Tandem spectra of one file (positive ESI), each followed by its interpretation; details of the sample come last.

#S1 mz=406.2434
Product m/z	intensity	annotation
380.0958	2
370.1021	4
331.2046	3
330.1912	4	C16H28NO6+ (loss of C3H8O2)
329.1937	42	C17H29O6+ (loss of C2H7NO2)
327.2117	4	C18H31O5+ (loss of CH5NO3)
304.0884	2
269.1801	11
267.1977	5
255.2045	2
252.2754	3
207.1726	5	C14H23O+
197.1435	2
189.1631	4	C14H21+
167.1447	8
153.0886	2
150.1334	7
149.1303	100	C11H17+
122.1010	4
121.1007	11	C9H13+
108.0887	2
107.0822	18
105.0664	2
95.0854	6	C7H11+
93.0681	9	C7H9+
81.0645	4
79.0506	3
74.9865	3
Assignment: C19H36NO8+; most likely C19H32O8 as [M+NH4]+. No structure assigned. Estimated probability 0.96. Retention time: 5.2 min.

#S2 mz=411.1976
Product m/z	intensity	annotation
411.1971	100	C19H32NaO8+ precursor
409.2170	9
405.1608	1
373.1294	1
353.1884	1	C17H30NaO6+ (loss of C2H2O2)
352.1798	2
351.1760	12	C17H28NaO6+ (loss of C2H4O2)
349.1936	1	C18H30NaO5+ (loss of CH2O3)
330.2059	1
307.2037	1
291.1526	3	C15H24NaO4+
289.1757	1
278.0486	1
258.9984	1
232.8336	1
229.1579	1	C16H21O+
214.1627	1
209.1481	1	C11H22NaO2+
189.1656	1
165.0715	1
149.1310	16
149.1024	1
121.1007	3	C9H13+
107.0839	2
95.0847	1	C7H11+
93.0664	2
81.0664	2
79.0518	1
Assignment: C19H32NaO8+; most likely C19H32O8 as [M+Na]+. No structure assigned. Estimated probability 0.95. Retention time: 5.2 min.

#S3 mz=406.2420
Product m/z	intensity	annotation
330.1999	4
329.1949	42	C17H29O6+ (loss of C2H7NO2)
327.2155	4
289.1725	2
269.1741	15	C15H25O4+
227.1094	2
209.1545	3
189.1607	3
167.1461	5
151.1070	2
150.1349	8
149.1304	100	C11H17+
147.1178	2
121.0985	3
107.0822	13
95.0836	2
93.0665	5
81.0674	8
Assignment: C19H36NO8+; most likely C19H32O8 as [M+NH4]+. No structure assigned. Estimated probability 0.97. Retention time: 5.2 min.

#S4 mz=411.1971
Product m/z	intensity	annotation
411.1984	100	C19H32NaO8+ precursor
409.2187	8
405.1654	1
399.1783	1
375.2917	1
358.2868	1
357.2734	2
352.1800	3
351.1762	13	C17H28NaO6+ (loss of C2H4O2)
351.1370	1	C16H24NaO7+ (loss of C3H8O)
349.1989	1	C18H30NaO5+ (loss of CH2O3)
291.1514	5
289.1813	1	C18H25O3+
269.1842	1	C17H26NaO+
251.1661	1
236.7789	1
205.0895	1
193.1234	1	C12H17O2+
167.1487	1
165.1273	1	C11H17O+
151.1096	1
150.1325	2
149.1302	15
129.0645	1
121.0984	2
119.0829	1
107.0826	2
93.0703	1	C7H9+
Assignment: C19H32NaO8+; most likely C19H32O8 as [M+Na]+. No structure assigned. Estimated probability 0.95. Retention time: 5.2 min.

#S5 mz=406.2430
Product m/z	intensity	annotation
330.1935	8
329.1944	64	C17H29O6+ (loss of C2H7NO2)
328.2202	2
327.2170	4
270.1754	3
269.1731	10	C15H25O4+
267.1923	3
209.1584	4
207.1671	2
189.1626	3
167.1422	3
150.1351	13
149.1307	100	C11H17+
121.1013	11	C9H13+
107.0826	5
93.0674	14
81.0675	4	C6H9+
79.0539	6	C6H7+
Assignment: C19H36NO8+; most likely C19H32O8 as [M+NH4]+. No structure assigned. Estimated probability 0.98. Retention time: 5.2 min.

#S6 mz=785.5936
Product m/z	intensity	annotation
785.5945	2	C48H81O8+ precursor
393.2995	2
376.2912	4
375.2885	13	C24H39O3+
359.2838	3
358.2811	26
357.2777	100	C24H37O2+
339.2675	3
275.1996	3
247.1681	2
215.1776	3
201.1629	2
195.1364	3
175.1461	3
161.1302	3
Assignment: Composition C48H81O8+; not identified further. Estimated probability 1.00. Retention time: 5.3 min.

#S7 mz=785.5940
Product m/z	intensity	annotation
785.5948	3	C48H81O8+ precursor
393.2990	2
376.2914	3
375.2885	13	C24H39O3+
359.2836	3
358.2812	27
357.2780	100	C24H37O2+
339.2668	3
275.1992	3
215.1776	3
201.1619	2
195.1370	3
175.1465	3
161.1307	3
Assignment: Composition C48H81O8+; not identified further. Estimated probability 1.00. Retention time: 5.3 min.

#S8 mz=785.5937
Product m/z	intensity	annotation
785.5969	2	C48H81O8+ precursor
393.2993	2
376.2910	4
375.2881	13	C24H39O3+
359.2856	3
358.2813	26
357.2778	100	C24H37O2+
339.2679	3
275.1989	3
247.1680	2
221.1519	2
215.1780	3
201.1620	2
195.1361	3
175.1467	3
161.1309	3
Assignment: Composition C48H81O8+; not identified further. Likely class: Steroids and steroid derivatives. Estimated probability 1.00. Retention time: 5.3 min.

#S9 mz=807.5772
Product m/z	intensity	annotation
807.5757	7	C48H80NaO8+ precursor
805.5358	7
787.5131	6
786.5675	3
590.9150	2
468.2586	3
467.2708	6	C27H40NaO5+
450.2620	9
449.2552	19	C25H37O7+
447.2231	3
434.2976	8
433.2923	36
432.2469	4
431.2467	10
429.2114	3
417.2634	2
416.2835	29
415.2812	100
413.2384	4
413.1773	3
395.2222	4	C25H31O4+
376.2936	5
359.2885	6
358.2795	25
357.2771	67
339.2626	3
195.1372	3
149.1291	3
Assignment: Composition C48H80NaO8+; not identified further. Likely class: Steroids and steroid derivatives. Estimated probability 1.00. Retention time: 5.3 min.

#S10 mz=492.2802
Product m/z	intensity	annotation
449.2549	21
435.2382	24
416.2357	39
415.2325	96	C21H35O8+ (loss of C2H7NO2)
414.2559	18
413.2578	55
411.1915	20
375.2070	27
357.2769	30
356.2169	26
355.2143	35
354.2351	20
353.2292	29	C20H33O5+
295.1883	23	C17H27O4+
293.2125	58
235.1638	33
233.1780	17
215.1749	33
176.1463	17
175.1467	100	C13H19+
147.1118	33
135.1166	21	C10H15+
133.0974	30
129.1006	16
119.0854	34	C9H11+
95.0825	17
81.0660	19
79.0491	21
Assignment: Composition C23H42NO10+; not identified further. Estimated probability 0.94. Retention time: 5.3 min.

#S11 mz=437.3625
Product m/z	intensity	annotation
435.3232	7
435.2260	7
425.1638	8
419.3563	7
416.1914	15
402.3437	17
401.3413	100	C27H45O2+ (loss of 2 H2O)
383.3295	15	C27H43O+ (loss of 3 H2O)
367.2922	8
357.1351	8
353.1583	7
316.2007	8
229.1830	9
203.1786	15	C15H23+
201.1615	12	C15H21+
189.1667	9
187.1449	10	C14H19+
173.1367	7
171.1387	29	C10H19O2+
163.1469	8	C12H19+
149.1286	15
143.0796	10
137.1313	7	C10H17+
135.1154	8	C10H15+
131.0851	14	C10H11+
122.1013	7
117.0928	7
95.0823	11
Assignment: Composition C27H49O4+; not identified further. Estimated probability 0.95. Retention time: 5.4 min.

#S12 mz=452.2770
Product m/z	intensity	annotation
452.2784	53	C21H43NO7P+ precursor
450.2463	5
444.1582	6
437.2612	4
435.2727	7
434.2659	22	C21H41NO6P+ (loss of H2O)
423.1785	15
405.1588	11
371.1527	4
357.2888	4
349.2521	4
315.1873	5
312.2625	22
311.2574	100	C19H35O3+
311.1209	4
292.0146	4
280.2616	4	C18H34NO+
277.0013	6
220.0434	4
216.0583	5
198.0510	7	C5H13NO5P+
171.1364	98	C10H19O2+
171.0946	5
163.1504	6
162.0023	4
142.0147	4
120.0906	5
95.0836	4	C7H11+
Assignment: lysophosphatidylethanolamine; LPE 16:1; C21H42NO7P; [M+H]+. Retention time: 5.4 min.

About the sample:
Organism or sample type: Homo sapiens
Acquired on: maXis impact HD
Study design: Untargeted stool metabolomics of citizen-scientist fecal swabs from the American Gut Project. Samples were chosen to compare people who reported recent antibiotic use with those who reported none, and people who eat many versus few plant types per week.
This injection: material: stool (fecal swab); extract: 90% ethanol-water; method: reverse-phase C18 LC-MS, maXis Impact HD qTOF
Data set: American Gut Phase 1 - Metabolomics
Accession: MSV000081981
